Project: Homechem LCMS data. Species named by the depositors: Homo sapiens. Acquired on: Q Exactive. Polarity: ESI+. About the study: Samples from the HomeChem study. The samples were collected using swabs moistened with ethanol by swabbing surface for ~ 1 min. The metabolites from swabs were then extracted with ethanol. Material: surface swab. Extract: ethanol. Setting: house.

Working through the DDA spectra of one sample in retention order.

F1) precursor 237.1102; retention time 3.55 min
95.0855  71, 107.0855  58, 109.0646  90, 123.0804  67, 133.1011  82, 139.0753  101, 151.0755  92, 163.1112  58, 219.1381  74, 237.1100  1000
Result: Composition C11H18NaO4+; not identified further. Another ion of the same compound would help confirm this. (p = 0.92)

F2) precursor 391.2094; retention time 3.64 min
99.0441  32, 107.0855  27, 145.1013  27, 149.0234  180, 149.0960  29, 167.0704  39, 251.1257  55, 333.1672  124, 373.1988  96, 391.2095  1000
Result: C20H32NaO6+; most likely C20H32O6 as [M+Na]+. No structure assigned. (p = 0.95).
Structure candidates for C20H32O6 [M+Na]+, most likely first: Platenolide A, CCC1CC(C)C(=O)C=CC=CCC(C)OC(=O)CC(O)C(OC)C1O 0.07 | Picronolide, CCC1OC(=O)C(C)C(=O)C(C)C(O)C(C)CC(C)C(=O)C=CC1(C)O 0.04 | none of these 0.89

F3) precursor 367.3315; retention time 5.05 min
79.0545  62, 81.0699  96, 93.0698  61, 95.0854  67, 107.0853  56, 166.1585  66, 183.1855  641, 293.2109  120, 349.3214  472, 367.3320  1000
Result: Best ion formula, uncertain: C22H43N2O2+. (p = 0.90)

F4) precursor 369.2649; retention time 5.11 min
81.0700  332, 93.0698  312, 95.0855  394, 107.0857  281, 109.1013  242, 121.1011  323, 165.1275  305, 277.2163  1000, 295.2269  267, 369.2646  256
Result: Best ion formula, uncertain: C21H37O5+. (p = 0.80)

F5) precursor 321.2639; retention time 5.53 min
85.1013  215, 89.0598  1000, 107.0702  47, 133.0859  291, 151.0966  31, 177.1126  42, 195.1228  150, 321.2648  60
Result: Composition C17H37O5+; not identified further. (p = 1.00)

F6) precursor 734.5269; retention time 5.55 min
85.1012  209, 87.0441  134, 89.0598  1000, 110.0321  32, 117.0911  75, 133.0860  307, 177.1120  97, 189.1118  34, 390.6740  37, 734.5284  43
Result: C35H76NO14+; most likely C35H72O14 as [M+NH4]+. No structure assigned. (p = 0.92).
Structure candidates for C35H72O14 [M+NH4]+, most likely first: CCCCCCCCCOCCOCCOCCOCCOCCOCCOCCOCCOCCOCCOCCOCCOCCO 0.48 | none of these 0.52

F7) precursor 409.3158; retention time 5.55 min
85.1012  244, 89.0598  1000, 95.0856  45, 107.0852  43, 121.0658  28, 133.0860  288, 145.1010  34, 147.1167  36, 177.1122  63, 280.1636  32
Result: C21H45O7+; most likely C21H44O7 as [M+H]+. No structure assigned. Likely class: Organooxygen compounds. (p = 0.96).
Structure candidates for C21H44O7 [M+H]+, most likely first: CCCCCCCCCOCCOCCOCCOCCOCCOCCO 0.49 | none of these 0.51

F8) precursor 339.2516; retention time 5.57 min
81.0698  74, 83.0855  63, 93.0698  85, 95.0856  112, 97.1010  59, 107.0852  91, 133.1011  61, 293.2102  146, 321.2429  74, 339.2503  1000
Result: Unknown.

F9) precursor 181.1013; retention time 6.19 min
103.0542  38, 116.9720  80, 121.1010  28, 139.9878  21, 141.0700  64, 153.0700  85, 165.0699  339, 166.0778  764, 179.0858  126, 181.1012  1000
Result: Composition C14H13+; not identified further. (p = 1.00)

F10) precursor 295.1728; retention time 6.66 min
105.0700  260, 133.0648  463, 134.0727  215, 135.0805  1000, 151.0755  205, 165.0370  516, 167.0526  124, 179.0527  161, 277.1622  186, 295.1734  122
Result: Best ion formula, uncertain: C17H27O2S+. (p = 0.79)

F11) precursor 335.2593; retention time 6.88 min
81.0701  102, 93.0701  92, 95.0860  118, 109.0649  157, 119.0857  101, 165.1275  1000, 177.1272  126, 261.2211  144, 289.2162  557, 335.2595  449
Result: Composition C21H35O3+; not identified further. (p = 0.98)
